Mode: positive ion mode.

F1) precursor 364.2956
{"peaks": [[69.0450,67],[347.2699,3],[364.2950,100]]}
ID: Tentative composition C21H38N3O2+. Confidence 0.82. Retention time: 255 s.
Fragment ions: 69.0450 = C3H5N2+; 347.2699 = C21H35N2O2+ (NH3 lost); 364.2950 = C21H38N3O2+ (precursor)

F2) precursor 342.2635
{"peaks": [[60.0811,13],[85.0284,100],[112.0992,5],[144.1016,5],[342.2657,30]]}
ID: The ion is C19H36NO4+. Class: Fatty Acyls. Confidence 1.00. Retention time: 307 s.
Fragment ions: 60.0811 = C3H10N+; 85.0284 = C4H5O2+; 144.1016 = C7H14NO2+; 342.2657 = C19H36NO4+ (precursor)

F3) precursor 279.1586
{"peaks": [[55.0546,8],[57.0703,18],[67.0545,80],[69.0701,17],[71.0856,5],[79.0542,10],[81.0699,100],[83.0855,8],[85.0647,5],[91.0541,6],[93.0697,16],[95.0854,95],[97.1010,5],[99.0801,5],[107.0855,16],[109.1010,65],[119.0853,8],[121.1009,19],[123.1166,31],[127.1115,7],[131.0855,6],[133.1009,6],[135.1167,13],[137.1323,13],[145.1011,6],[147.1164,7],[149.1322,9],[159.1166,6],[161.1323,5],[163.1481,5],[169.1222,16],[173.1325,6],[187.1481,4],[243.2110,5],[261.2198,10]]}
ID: Ion C16H23O4+, likely [M+H]+ of C16H22O4; structure open. Confidence 0.97. Retention time: 409 s.
Fragment ions: 55.0546 = C4H7+; 57.0703 = C4H9+; 67.0545 = C5H7+; 69.0701 = C5H9+; 71.0856 = C5H11+; 79.0542 = C6H7+; 81.0699 = C6H9+; 83.0855 = C6H11+; 85.0647 = C5H9O+; 91.0541 = C7H7+; 93.0697 = C7H9+; 95.0854 = C7H11+; 97.1010 = C7H13+; 99.0801 = C6H11O+; 107.0855 = C8H11+; 109.1010 = C8H13+; 119.0853 = C9H11+; 121.1009 = C9H13+; 123.1166 = C9H15+; 127.1115 = C8H15O+; 131.0855 = C10H11+; 133.1009 = C10H13+; 135.1167 = C10H15+; 137.1323 = C10H17+; 145.1011 = C11H13+; 147.1164 = C11H15+; 149.1322 = C11H17+; 159.1166 = C12H15+; 161.1323 = C12H17+; 163.1481 = C12H19+; 169.1222 = C10H17O2+; 173.1325 = C13H17+; 187.1481 = C14H19+ (C2H4O4 lost)

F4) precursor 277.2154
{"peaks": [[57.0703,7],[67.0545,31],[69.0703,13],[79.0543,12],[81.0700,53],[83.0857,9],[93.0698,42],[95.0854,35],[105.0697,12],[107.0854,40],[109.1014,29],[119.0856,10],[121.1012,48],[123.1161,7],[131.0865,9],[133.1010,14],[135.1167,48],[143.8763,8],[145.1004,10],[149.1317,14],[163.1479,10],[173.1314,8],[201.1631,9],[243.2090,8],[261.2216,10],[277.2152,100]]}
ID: [M+H-H2O]+ of FA 18:3;O, C18H30O3; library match, given at the level the spectrum supports. Belongs to fatty acid. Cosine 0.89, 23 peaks. Retention time: 342 s.
Fragment ions: 57.0703 = C4H9+; 67.0545 = C5H7+; 69.0703 = C5H9+; 79.0543 = C6H7+; 81.0700 = C6H9+; 83.0857 = C6H11+; 93.0698 = C7H9+; 95.0854 = C7H11+; 105.0697 = C8H9+; 107.0854 = C8H11+; 109.1014 = C8H13+; 119.0856 = C9H11+; 121.1012 = C9H13+; 123.1161 = C9H15+; 133.1010 = C10H13+; 135.1167 = C10H15+; 145.1004 = C11H13+; 149.1317 = C11H17+; 163.1479 = C12H19+; 173.1314 = C13H17+; 277.2152 = C18H29O2+ (precursor)

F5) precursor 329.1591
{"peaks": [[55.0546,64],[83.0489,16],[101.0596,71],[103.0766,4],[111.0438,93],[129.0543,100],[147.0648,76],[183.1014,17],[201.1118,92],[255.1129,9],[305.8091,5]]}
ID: The ion is C16H25O7+. Confidence 0.99. Retention time: 260 s.
Possible structures for C16H26O8 [M+H-H2O]+ (probability): 6-[4-(5-carboxypentanoyloxy)butoxy]-6-oxohexanoic acid, O=C(O)CCCCC(=O)OCCCCOC(=O)CCCCC(=O)O (0.31); 6-[3-(5-carboxypentanoyloxy)butoxy]-6-oxohexanoic acid, CC(CCOC(=O)CCCCC(=O)O)OC(=O)CCCCC(=O)O (0.12); CC(COC(=O)CCCCC(=O)O)COC(=O)CCCCC(=O)O (0.12); other (0.45)
Fragment ions: 55.0546 = C4H7+; 83.0489 = C5H7O+; 101.0596 = C5H9O2+; 111.0438 = C6H7O2+; 129.0543 = C6H9O3+; 147.0648 = C6H11O4+; 183.1014 = C10H15O3+; 201.1118 = C10H17O4+

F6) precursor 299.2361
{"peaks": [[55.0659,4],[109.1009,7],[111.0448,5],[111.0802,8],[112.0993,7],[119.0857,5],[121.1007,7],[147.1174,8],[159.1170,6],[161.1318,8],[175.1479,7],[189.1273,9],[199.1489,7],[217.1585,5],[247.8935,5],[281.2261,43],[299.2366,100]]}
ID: The ion is C21H31O+. Class: Steroids and steroid derivatives. Confidence 1.00. Retention time: 281 s.
Fragment ions: 109.1009 = C8H13+; 111.0802 = C7H11O+; 119.0857 = C9H11+; 121.1007 = C9H13+; 147.1174 = C11H15+; 159.1170 = C12H15+; 161.1318 = C12H17+; 175.1479 = C13H19+; 189.1273 = C13H17O+; 199.1489 = C15H19+; 217.1585 = C15H21O+ (C6H10 lost); 281.2261 = C21H29+ (H2O lost); 299.2366 = C21H31O+ (precursor)

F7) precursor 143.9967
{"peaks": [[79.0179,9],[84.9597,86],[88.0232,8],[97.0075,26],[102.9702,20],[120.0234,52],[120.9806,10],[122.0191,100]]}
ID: Not annotated. Retention time: 210 s.

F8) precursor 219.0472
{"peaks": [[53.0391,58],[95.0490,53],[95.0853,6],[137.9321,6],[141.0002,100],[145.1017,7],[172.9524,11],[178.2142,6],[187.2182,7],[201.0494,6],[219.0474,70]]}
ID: The ion is C12H11O2S+. Class: Benzene and substituted derivatives. Confidence 0.99. Retention time: 286 s.
Fragment ions: 53.0391 = C4H5+; 95.0490 = C6H7O+; 141.0002 = C6H5O2S+ (C6H6 lost); 219.0474 = C12H11O2S+ (precursor)

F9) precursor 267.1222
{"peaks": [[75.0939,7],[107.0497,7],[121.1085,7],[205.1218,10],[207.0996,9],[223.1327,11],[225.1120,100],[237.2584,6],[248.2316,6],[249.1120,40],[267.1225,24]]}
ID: The ion is C14H19O5+. Confidence 1.00. Retention time: 253 s.
Fragment ions: 107.0497 = C7H7O+; 205.1218 = C13H17O2+ (CH2O3 lost); 223.1327 = C13H19O3+ (CO2 lost); 225.1120 = C12H17O4+ (C2H2O lost); 249.1120 = C14H17O4+ (H2O lost); 267.1225 = C14H19O5+ (precursor)

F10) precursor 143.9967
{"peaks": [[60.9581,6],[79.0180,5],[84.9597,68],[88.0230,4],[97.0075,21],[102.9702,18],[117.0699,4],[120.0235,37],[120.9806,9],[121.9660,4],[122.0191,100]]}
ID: No confident match or formula. Retention time: 243 s.

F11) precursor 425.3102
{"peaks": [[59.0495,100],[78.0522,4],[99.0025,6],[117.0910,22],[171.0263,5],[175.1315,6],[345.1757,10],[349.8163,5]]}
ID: [M+H]+ of C21H44O8: PPG (7), CC(O)COC(C)COC(C)COC(C)COC(C)COC(C)COC(C)CO. Class: Organooxygen compounds. Confidence 0.94. Retention time: 253 s.
Possible structures for C21H44O8 [M+H]+ (probability): PPG (7), CC(O)COC(C)COC(C)COC(C)COC(C)COC(C)COC(C)CO (0.94); other (0.06)
Fragment ions: 59.0495 = C3H7O+; 117.0910 = C6H13O2+

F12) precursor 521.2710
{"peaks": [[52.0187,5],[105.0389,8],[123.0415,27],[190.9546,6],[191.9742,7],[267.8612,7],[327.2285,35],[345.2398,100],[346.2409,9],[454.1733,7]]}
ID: Ion C26H42NaO9+, likely [M+Na]+ of C26H42O9; structure open. Confidence 0.91. Retention time: 268 s.
Fragment ions: 123.0415 = C5H8NaO2+; 327.2285 = C20H32NaO2+; 345.2398 = C20H34NaO3+

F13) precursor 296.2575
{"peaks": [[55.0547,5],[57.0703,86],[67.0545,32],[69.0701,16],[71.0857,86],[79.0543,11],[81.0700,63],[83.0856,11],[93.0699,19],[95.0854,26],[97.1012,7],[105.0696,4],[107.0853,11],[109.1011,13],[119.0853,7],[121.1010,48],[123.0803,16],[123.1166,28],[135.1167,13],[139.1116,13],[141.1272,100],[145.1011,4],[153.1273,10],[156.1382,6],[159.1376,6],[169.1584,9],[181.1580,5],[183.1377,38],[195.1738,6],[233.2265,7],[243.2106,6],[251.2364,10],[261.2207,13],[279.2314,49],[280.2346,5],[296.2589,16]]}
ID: The ion is C18H34NO2+. Confidence 1.00. Retention time: 377 s.
Fragment ions: 55.0547 = C4H7+; 57.0703 = C4H9+; 67.0545 = C5H7+; 69.0701 = C5H9+; 71.0857 = C5H11+; 79.0543 = C6H7+; 81.0700 = C6H9+; 83.0856 = C6H11+; 93.0699 = C7H9+; 95.0854 = C7H11+; 97.1012 = C7H13+; 105.0696 = C8H9+; 107.0853 = C8H11+; 109.1011 = C8H13+; 119.0853 = C9H11+; 121.1010 = C9H13+; 123.0803 = C8H11O+; 123.1166 = C9H15+; 135.1167 = C10H15+; 139.1116 = C9H15O+; 141.1272 = C9H17O+; 145.1011 = C11H13+; 153.1273 = C10H17O+; 156.1382 = C9H18NO+; 159.1376 = C9H19O2+; 169.1584 = C11H21O+; 181.1580 = C12H21O+; 183.1377 = C11H19O2+; 195.1738 = C13H23O+; 233.2265 = C17H29+ (CH5NO2 lost); 243.2106 = C18H27+ (2 H2O + NH3 lost); 251.2364 = C17H31O+ (CH3NO lost); 261.2207 = C18H29O+ (H2O + NH3 lost); 279.2314 = C18H31O2+ (NH3 lost); 296.2589 = C18H34NO2+ (precursor)

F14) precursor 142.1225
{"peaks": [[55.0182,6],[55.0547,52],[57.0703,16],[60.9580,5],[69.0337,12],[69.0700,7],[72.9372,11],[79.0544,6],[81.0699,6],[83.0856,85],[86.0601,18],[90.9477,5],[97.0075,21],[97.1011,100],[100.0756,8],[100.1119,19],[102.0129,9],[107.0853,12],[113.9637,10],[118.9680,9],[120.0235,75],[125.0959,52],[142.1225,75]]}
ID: The ion is C8H16NO+. Confidence 0.99. Retention time: 153 s.
Fragment ions: 55.0182 = C3H3O+ (C5H13N lost); 55.0547 = C4H7+ (C4H9NO lost); 57.0703 = C4H9+ (C4H7NO lost); 69.0337 = C4H5O+ (C4H11N lost); 69.0700 = C5H9+ (C3H7NO lost); 79.0544 = C6H7+ (C2H9NO lost); 81.0699 = C6H9+ (C2H7NO lost); 83.0856 = C6H11+ (C2H5NO lost); 86.0601 = C4H8NO+ (C4H8 lost); 97.1011 = C7H13+ (CH3NO lost); 100.0756 = C5H10NO+ (C3H6 lost); 100.1119 = C6H14N+ (C2H2O lost); 107.0853 = C8H11+ (H2O + NH3 lost); 125.0959 = C8H13O+ (NH3 lost); 142.1225 = C8H16NO+ (precursor)

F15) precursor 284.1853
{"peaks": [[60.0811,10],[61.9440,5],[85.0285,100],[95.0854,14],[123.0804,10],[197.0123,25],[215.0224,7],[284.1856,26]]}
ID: The ion is C15H26NO4+. Class: Fatty Acyls. Confidence 1.00. Retention time: 176 s.
Fragment ions: 60.0811 = C3H10N+; 85.0285 = C4H5O2+; 95.0854 = C7H11+; 123.0804 = C8H11O+; 284.1856 = C15H26NO4+ (precursor)

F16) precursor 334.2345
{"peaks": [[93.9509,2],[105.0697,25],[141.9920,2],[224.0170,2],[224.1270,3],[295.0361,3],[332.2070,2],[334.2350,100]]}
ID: The ion is C18H33NNaO3+. Another ion of the same compound would help confirm this. Confidence 0.95. Retention time: 293 s.
Fragment ions: 105.0697 = C8H9+; 334.2350 = C18H33NNaO3+ (precursor)

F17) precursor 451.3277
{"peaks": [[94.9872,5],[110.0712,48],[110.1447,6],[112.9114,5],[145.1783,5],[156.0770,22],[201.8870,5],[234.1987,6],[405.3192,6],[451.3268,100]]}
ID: The ion is C24H43N4O4+. Confidence 0.98. Retention time: 235 s.
Fragment ions: 110.0712 = C5H8N3+; 156.0770 = C6H10N3O2+; 451.3268 = C24H43N4O4+ (precursor)

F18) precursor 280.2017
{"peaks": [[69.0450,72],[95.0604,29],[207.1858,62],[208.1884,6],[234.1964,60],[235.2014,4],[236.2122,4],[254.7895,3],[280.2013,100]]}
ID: The ion is C15H26N3O2+. Class: Carboxylic acids and derivatives. Confidence 0.99. Retention time: 169 s.
Fragment ions: 69.0450 = C3H5N2+; 95.0604 = C5H7N2+; 207.1858 = C13H23N2+ (C2H3NO2 lost); 234.1964 = C14H24N3+ (CH2O2 lost); 236.2122 = C14H26N3+ (CO2 lost); 280.2013 = C15H26N3O2+ (precursor)

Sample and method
Source: Homo sapiens
MS platform: Q Exactive
Sampling clock time: 11:15
Extract: methanol-water (4:1)
Time: Visit1
Clinical group: sleep deprivation
Method: C18 positive mode Q Exactive
Material: blood plasma
Data set: ONR Primary - Human-Plasma
Accession: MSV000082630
